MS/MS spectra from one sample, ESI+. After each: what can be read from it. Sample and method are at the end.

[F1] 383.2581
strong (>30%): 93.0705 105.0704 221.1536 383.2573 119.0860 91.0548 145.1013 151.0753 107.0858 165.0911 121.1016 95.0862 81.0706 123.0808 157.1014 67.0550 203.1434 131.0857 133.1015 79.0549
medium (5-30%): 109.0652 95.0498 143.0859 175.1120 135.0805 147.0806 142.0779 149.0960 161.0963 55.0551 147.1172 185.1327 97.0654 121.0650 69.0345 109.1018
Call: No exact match. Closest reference: 5-[2-(furan-3-yl)ethyl]-8-hydroxy-5,6,8a-trimethyl-3,4,4a,6,7,8-hexahydronaphthalene-1-carboxylic acid, CC1CC(O)C2(C)C(C(=O)O)=CCCC2C1(C)CCc1ccoc1 ([M+H-H2O]+ 315.1955), shifted by +68.0626 (+C5H8). 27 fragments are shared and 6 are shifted. Ion formula C25H35O3+. The scaffold is a hypothesis. Energy setting: 27.5.
Annotated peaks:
383.2573 C25H35O3+ precursor
203.1434 C14H19O+
185.1327 C14H17+
175.1120 C12H15O+
161.0963 C11H13O+
157.1014 C12H13+
149.0960 C10H13O+
147.1172 C11H15+
147.0806 C10H11O+
145.1013 C11H13+
143.0859 C11H11+
142.0779 C11H10+•
135.0805 C9H11O+
133.1015 C10H13+
131.0857 C10H11+
123.0808 C8H11O+
121.1016 C9H13+
121.0650 C8H9O+
119.0860 C9H11+
109.1018 C8H13+
109.0652 C7H9O+
107.0858 C8H11+
105.0704 C8H9+
97.0654 C6H9O+
95.0862 C7H11+
95.0498 C6H7O+
93.0705 C7H9+
91.0548 C7H7+
81.0706 C6H9+
79.0549 C6H7+
67.0550 C5H7+
55.0551 C4H7+

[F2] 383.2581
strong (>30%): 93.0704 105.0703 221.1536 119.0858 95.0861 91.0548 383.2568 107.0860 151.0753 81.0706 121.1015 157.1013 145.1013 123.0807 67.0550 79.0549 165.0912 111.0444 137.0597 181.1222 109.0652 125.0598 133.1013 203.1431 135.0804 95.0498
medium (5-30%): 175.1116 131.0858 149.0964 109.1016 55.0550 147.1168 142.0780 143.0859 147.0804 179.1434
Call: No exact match. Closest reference: 5-[2-(furan-3-yl)ethyl]-8-hydroxy-5,6,8a-trimethyl-3,4,4a,6,7,8-hexahydronaphthalene-1-carboxylic acid, CC1CC(O)C2(C)C(C(=O)O)=CCCC2C1(C)CCc1ccoc1 ([M+H-H2O]+ 315.1955), shifted by +68.0626 (+C5H8). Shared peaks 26, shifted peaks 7. That gives C25H35O3+. Treat the relationship as a lead only. Energy setting: 27.5.
Annotated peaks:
383.2568 C25H35O3+ precursor
203.1431 C14H19O+
175.1116 C12H15O+
157.1013 C12H13+
149.0964 C10H13O+
147.1168 C11H15+
147.0804 C10H11O+
145.1013 C11H13+
143.0859 C11H11+
142.0780 C11H10+•
135.0804 C9H11O+
133.1013 C10H13+
131.0858 C10H11+
125.0598 C7H9O2+
123.0807 C8H11O+
121.1015 C9H13+
119.0858 C9H11+
109.1016 C8H13+
109.0652 C7H9O+
107.0860 C8H11+
105.0703 C8H9+
95.0861 C7H11+
95.0498 C6H7O+
93.0704 C7H9+
91.0548 C7H7+
81.0706 C6H9+
79.0549 C6H7+
67.0550 C5H7+
55.0550 C4H7+

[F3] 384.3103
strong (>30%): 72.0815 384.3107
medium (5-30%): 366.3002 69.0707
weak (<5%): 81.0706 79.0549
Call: Ion formula C22H42NO4+; adduct and structure open. Estimated probability 0.95. Energy setting: 27.5.
Annotated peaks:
384.3107 C22H42NO4+ precursor
366.3002 C22H40NO3+ loss of H2O
81.0706 C6H9+
79.0549 C6H7+
72.0815 C4H10N+
69.0707 C5H9+

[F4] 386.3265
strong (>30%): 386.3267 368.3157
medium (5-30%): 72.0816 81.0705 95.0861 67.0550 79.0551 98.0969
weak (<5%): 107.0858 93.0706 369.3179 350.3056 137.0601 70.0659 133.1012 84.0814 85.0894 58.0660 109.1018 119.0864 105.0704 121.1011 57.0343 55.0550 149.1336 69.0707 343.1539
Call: Ion formula C22H44NO4+; adduct and structure open. Estimated probability 0.99. Energy setting: 27.5.
Annotated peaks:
386.3267 C22H44NO4+ precursor
368.3157 C22H42NO3+ loss of H2O
350.3056 C22H40NO2+ loss of 2 H2O
149.1336 C11H17+
137.0601 C8H9O2+
133.1012 C10H13+
121.1011 C9H13+
119.0864 C9H11+
109.1018 C8H13+
107.0858 C8H11+
105.0704 C8H9+
98.0969 C6H12N+
95.0861 C7H11+
93.0706 C7H9+
84.0814 C5H10N+
81.0705 C6H9+
79.0551 C6H7+
72.0816 C4H10N+
70.0659 C4H8N+
69.0707 C5H9+
67.0550 C5H7+
58.0660 C3H8N+
57.0343 C3H5O+
55.0550 C4H7+

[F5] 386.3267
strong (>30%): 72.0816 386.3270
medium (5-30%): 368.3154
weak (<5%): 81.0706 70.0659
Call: Ion formula C22H44NO4+; adduct and structure open. Estimated probability 0.99. Energy setting: 27.5.
Annotated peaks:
386.3270 C22H44NO4+ precursor
81.0706 C6H9+
72.0816 C4H10N+
70.0659 C4H8N+

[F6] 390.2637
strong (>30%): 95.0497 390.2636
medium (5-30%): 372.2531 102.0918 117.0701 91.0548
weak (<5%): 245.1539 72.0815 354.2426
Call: C23H36NO4+; most likely C23H35NO4 as [M+H]+. No structure assigned. Estimated probability 0.87. Energy setting: 27.5.
Annotated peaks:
390.2636 C23H36NO4+ precursor
372.2531 C23H34NO3+ loss of H2O
354.2426 C23H32NO2+ loss of 2 H2O
245.1539 C16H21O2+
117.0701 C9H9+
102.0918 C5H12NO+
95.0497 C6H7O+
91.0548 C7H7+
72.0815 C4H10N+

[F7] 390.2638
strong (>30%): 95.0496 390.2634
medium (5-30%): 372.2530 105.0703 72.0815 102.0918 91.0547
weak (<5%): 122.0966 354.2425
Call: C23H36NO4+; most likely C23H35NO4 as [M+H]+. No structure assigned. Estimated probability 0.87. Energy setting: 27.5.
Annotated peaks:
390.2634 C23H36NO4+ precursor
372.2530 C23H34NO3+ loss of H2O
354.2425 C23H32NO2+ loss of 2 H2O
122.0966 C8H12N+
105.0703 C8H9+
102.0918 C5H12NO+
95.0496 C6H7O+
91.0547 C7H7+
72.0815 C4H10N+

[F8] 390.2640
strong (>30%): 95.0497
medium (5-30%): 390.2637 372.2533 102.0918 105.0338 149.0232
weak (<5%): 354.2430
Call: C23H36NO4+; most likely C23H35NO4 as [M+H]+. No structure assigned. Estimated probability 0.86. Energy setting: 27.5.
Annotated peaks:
390.2637 C23H36NO4+ precursor
372.2533 C23H34NO3+ loss of H2O
354.2430 C23H32NO2+ loss of 2 H2O
149.0232 C8H5O3+
105.0338 C7H5O+
102.0918 C5H12NO+
95.0497 C6H7O+

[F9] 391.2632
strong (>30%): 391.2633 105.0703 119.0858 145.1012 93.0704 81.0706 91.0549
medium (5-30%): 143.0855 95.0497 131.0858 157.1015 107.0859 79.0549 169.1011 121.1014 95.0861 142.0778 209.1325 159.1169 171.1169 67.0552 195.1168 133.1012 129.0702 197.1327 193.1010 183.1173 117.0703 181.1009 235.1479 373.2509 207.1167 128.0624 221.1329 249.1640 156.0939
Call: The ion is best explained as C27H35O2+. Energy setting: 27.5.
Annotated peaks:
391.2633 C27H35O2+ precursor
249.1640 C19H21+
235.1479 C18H19+
221.1329 C17H17+
209.1325 C16H17+
207.1167 C16H15+
197.1327 C15H17+
195.1168 C15H15+
193.1010 C15H13+
183.1173 C14H15+
181.1009 C14H13+
171.1169 C13H15+
169.1011 C13H13+
159.1169 C12H15+
157.1015 C12H13+
156.0939 C12H12+•
145.1012 C11H13+
143.0855 C11H11+
142.0778 C11H10+•
133.1012 C10H13+
131.0858 C10H11+
129.0702 C10H9+
128.0624 C10H8+•
121.1014 C9H13+
119.0858 C9H11+
117.0703 C9H9+
107.0859 C8H11+
105.0703 C8H9+
95.0861 C7H11+
95.0497 C6H7O+
93.0704 C7H9+
91.0549 C7H7+
81.0706 C6H9+
79.0549 C6H7+
67.0552 C5H7+

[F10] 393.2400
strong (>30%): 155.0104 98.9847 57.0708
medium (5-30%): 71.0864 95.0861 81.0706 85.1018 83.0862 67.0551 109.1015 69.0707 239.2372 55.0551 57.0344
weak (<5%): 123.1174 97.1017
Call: Ion formula C19H38O6P+; adduct and structure open. Likely class: Glycerophospholipids. Estimated probability 1.00. Energy setting: 27.5.
Annotated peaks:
239.2372 C16H31O+
155.0104 C3H8O5P+
123.1174 C9H15+
109.1015 C8H13+
98.9847 H4O4P+
97.1017 C7H13+
95.0861 C7H11+
85.1018 C6H13+
83.0862 C6H11+
81.0706 C6H9+
71.0864 C5H11+
69.0707 C5H9+
67.0551 C5H7+
57.0708 C4H9+
57.0344 C3H5O+
55.0551 C4H7+
Candidates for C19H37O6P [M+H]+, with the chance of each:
CPA(16:0/0:0), CCCCCCCCCCCCCCCC(=O)OCC1COP(=O)(O)O1 30%
none of these 70%

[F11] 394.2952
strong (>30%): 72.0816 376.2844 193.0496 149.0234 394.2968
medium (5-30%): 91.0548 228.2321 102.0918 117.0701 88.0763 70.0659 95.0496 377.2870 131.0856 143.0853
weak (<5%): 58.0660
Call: Ion formula C23H40NO4+; adduct and structure open. Estimated probability 0.92. Energy setting: 27.5.
Annotated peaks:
394.2968 C23H40NO4+ precursor
376.2844 C23H38NO3+ loss of H2O
228.2321 C14H30NO+
193.0496 C10H9O4+
149.0234 C8H5O3+
143.0853 C11H11+
131.0856 C10H11+
117.0701 C9H9+
102.0918 C5H12NO+
95.0496 C6H7O+
91.0548 C7H7+
88.0763 C4H10NO+
72.0816 C4H10N+
70.0659 C4H8N+
58.0660 C3H8N+

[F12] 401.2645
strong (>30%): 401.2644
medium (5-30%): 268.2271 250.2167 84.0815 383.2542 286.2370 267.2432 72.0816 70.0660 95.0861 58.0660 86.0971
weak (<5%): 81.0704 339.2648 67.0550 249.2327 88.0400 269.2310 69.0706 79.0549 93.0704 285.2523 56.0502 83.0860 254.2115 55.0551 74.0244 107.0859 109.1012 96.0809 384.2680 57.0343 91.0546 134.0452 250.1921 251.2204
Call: C20H37N2O6+; most likely C20H36N2O6 as [M+H]+. No structure assigned. Likely class: Carboxylic acids and derivatives. Estimated probability 0.82. Energy setting: 27.5.
Annotated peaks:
401.2644 C20H37N2O6+ precursor
383.2542 C20H35N2O5+ loss of H2O
339.2648 C19H35N2O3+ loss of CH2O3
268.2271 C16H30NO2+
267.2432 C16H31N2O+
254.2115 C15H28NO2+
250.2167 C16H28NO+
249.2327 C16H29N2+
134.0452 C4H8NO4+
109.1012 C8H13+
107.0859 C8H11+
96.0809 C6H10N+
95.0861 C7H11+
93.0704 C7H9+
91.0546 C7H7+
88.0400 C3H6NO2+
86.0971 C5H12N+
84.0815 C5H10N+
83.0860 C6H11+
81.0704 C6H9+
79.0549 C6H7+
74.0244 C2H4NO2+
72.0816 C4H10N+
70.0660 C4H8N+
69.0706 C5H9+
67.0550 C5H7+
58.0660 C3H8N+
57.0343 C3H5O+
56.0502 C3H6N+
55.0551 C4H7+
Candidates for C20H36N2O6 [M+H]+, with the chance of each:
CC1NC(CCCCCCCCCC(=O)NC(CC(=O)O)C(=O)O)CCC1O (in silico) 8%
CC1C(O)CCC(CCCCCCCCC(=O)NC(CC(=O)O)C(=O)O)N1C (in silico) 3%
none of these 89%

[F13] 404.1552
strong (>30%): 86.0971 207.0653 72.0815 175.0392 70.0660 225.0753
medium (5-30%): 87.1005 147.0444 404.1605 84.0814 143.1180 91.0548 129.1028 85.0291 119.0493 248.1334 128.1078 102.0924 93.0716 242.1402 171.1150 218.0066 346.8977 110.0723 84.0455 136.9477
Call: Ion formula C17H26NO10+; adduct and structure open. Estimated probability 1.00. Energy setting: 27.5.
Annotated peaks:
404.1605 C17H26NO10+ precursor
242.1402 C12H20NO4+
225.0753 C11H13O5+
207.0653 C11H11O4+
175.0392 C10H7O3+
147.0444 C9H7O2+
119.0493 C8H7O+
91.0548 C7H7+
85.0291 C4H5O2+

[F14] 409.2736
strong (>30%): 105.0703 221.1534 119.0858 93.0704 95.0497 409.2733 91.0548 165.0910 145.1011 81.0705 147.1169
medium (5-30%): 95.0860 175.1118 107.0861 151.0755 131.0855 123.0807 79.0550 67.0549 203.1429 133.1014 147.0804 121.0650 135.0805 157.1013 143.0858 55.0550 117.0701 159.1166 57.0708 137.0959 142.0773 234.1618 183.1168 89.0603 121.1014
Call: Ion formula C27H37O3+; adduct and structure open. Estimated probability 0.99. Energy setting: 27.5.
Annotated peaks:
409.2733 C27H37O3+ precursor
234.1618 C15H22O2+•
221.1534 C14H21O2+
203.1429 C14H19O+
183.1168 C14H15+
175.1118 C12H15O+
165.0910 C10H13O2+
159.1166 C12H15+
157.1013 C12H13+
151.0755 C9H11O2+
147.1169 C11H15+
147.0804 C10H11O+
145.1011 C11H13+
143.0858 C11H11+
142.0773 C11H10+•
137.0959 C9H13O+
135.0805 C9H11O+
133.1014 C10H13+
131.0855 C10H11+
123.0807 C8H11O+
121.1014 C9H13+
121.0650 C8H9O+
119.0858 C9H11+
117.0701 C9H9+
107.0861 C8H11+
105.0703 C8H9+
95.0860 C7H11+
95.0497 C6H7O+
93.0704 C7H9+
91.0548 C7H7+
81.0705 C6H9+
79.0550 C6H7+
67.0549 C5H7+
57.0708 C4H9+
55.0550 C4H7+

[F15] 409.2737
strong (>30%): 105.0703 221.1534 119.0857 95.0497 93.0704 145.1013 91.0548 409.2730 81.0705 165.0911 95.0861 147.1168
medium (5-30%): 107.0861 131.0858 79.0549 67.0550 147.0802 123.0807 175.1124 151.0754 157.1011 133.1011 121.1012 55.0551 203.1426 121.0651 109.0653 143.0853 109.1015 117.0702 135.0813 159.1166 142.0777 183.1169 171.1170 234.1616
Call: Ion formula C27H37O3+; adduct and structure open. Estimated probability 0.99. Energy setting: 27.5.
Annotated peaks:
409.2730 C27H37O3+ precursor
234.1616 C15H22O2+•
221.1534 C14H21O2+
203.1426 C14H19O+
183.1169 C14H15+
175.1124 C12H15O+
171.1170 C13H15+
165.0911 C10H13O2+
159.1166 C12H15+
157.1011 C12H13+
151.0754 C9H11O2+
147.1168 C11H15+
147.0802 C10H11O+
145.1013 C11H13+
143.0853 C11H11+
142.0777 C11H10+•
135.0813 C9H11O+
133.1011 C10H13+
131.0858 C10H11+
123.0807 C8H11O+
121.1012 C9H13+
121.0651 C8H9O+
119.0857 C9H11+
117.0702 C9H9+
109.1015 C8H13+
109.0653 C7H9O+
107.0861 C8H11+
105.0703 C8H9+
95.0861 C7H11+
95.0497 C6H7O+
93.0704 C7H9+
91.0548 C7H7+
81.0705 C6H9+
79.0549 C6H7+
67.0550 C5H7+
55.0551 C4H7+

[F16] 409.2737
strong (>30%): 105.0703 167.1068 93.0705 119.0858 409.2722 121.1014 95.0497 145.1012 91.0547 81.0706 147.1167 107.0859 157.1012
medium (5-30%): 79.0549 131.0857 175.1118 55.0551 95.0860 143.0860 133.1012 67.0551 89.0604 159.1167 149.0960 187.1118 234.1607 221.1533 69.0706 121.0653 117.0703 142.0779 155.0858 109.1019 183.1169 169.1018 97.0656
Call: Ion formula C27H37O3+; adduct and structure open. Estimated probability 0.99. Energy setting: 27.5.
Annotated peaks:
409.2722 C27H37O3+ precursor
221.1533 C14H21O2+
187.1118 C13H15O+
183.1169 C14H15+
175.1118 C12H15O+
169.1018 C13H13+
167.1068 C10H15O2+
159.1167 C12H15+
157.1012 C12H13+
155.0858 C12H11+
149.0960 C10H13O+
147.1167 C11H15+
145.1012 C11H13+
143.0860 C11H11+
142.0779 C11H10+•
133.1012 C10H13+
131.0857 C10H11+
121.1014 C9H13+
121.0653 C8H9O+
119.0858 C9H11+
117.0703 C9H9+
109.1019 C8H13+
107.0859 C8H11+
105.0703 C8H9+
97.0656 C6H9O+
95.0860 C7H11+
95.0497 C6H7O+
93.0705 C7H9+
91.0547 C7H7+
81.0706 C6H9+
79.0549 C6H7+
69.0706 C5H9+
67.0551 C5H7+
55.0551 C4H7+

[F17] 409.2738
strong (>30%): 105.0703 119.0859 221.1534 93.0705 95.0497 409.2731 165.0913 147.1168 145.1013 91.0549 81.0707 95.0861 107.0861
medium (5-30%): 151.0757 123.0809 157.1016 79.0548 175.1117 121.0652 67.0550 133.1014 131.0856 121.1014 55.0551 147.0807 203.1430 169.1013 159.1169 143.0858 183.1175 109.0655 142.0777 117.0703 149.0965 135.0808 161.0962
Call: Ion formula C27H37O3+; adduct and structure open. Estimated probability 0.99. Energy setting: 27.5.
Annotated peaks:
409.2731 C27H37O3+ precursor
221.1534 C14H21O2+
203.1430 C14H19O+
183.1175 C14H15+
175.1117 C12H15O+
169.1013 C13H13+
165.0913 C10H13O2+
161.0962 C11H13O+
159.1169 C12H15+
157.1016 C12H13+
151.0757 C9H11O2+
149.0965 C10H13O+
147.1168 C11H15+
147.0807 C10H11O+
145.1013 C11H13+
143.0858 C11H11+
142.0777 C11H10+•
135.0808 C9H11O+
133.1014 C10H13+
131.0856 C10H11+
123.0809 C8H11O+
121.1014 C9H13+
121.0652 C8H9O+
119.0859 C9H11+
117.0703 C9H9+
109.0655 C7H9O+
107.0861 C8H11+
105.0703 C8H9+
95.0861 C7H11+
95.0497 C6H7O+
93.0705 C7H9+
91.0549 C7H7+
81.0707 C6H9+
79.0548 C6H7+
67.0550 C5H7+
55.0551 C4H7+

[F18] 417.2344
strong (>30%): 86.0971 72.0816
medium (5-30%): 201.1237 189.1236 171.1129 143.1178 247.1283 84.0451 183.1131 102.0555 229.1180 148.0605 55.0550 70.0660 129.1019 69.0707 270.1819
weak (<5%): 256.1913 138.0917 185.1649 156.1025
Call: C18H33N4O7+; most likely C18H32N4O7 as [M+H]+. No structure assigned. Likely class: Polypeptides. Estimated probability 0.96. Energy setting: 27.5.
Annotated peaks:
270.1819 C13H24N3O3+
256.1913 C14H26NO3+
229.1180 C10H17N2O4+
201.1237 C9H17N2O3+
189.1236 C8H17N2O3+
185.1649 C10H21N2O+
183.1131 C9H15N2O2+
171.1129 C8H15N2O2+
156.1025 C8H14NO2+
148.0605 C5H10NO4+
143.1178 C7H15N2O+
138.0917 C8H12NO+
129.1019 C6H13N2O+
102.0555 C4H8NO2+
86.0971 C5H12N+
84.0451 C4H6NO+
72.0816 C4H10N+
70.0660 C4H8N+
69.0707 C5H9+
55.0550 C4H7+
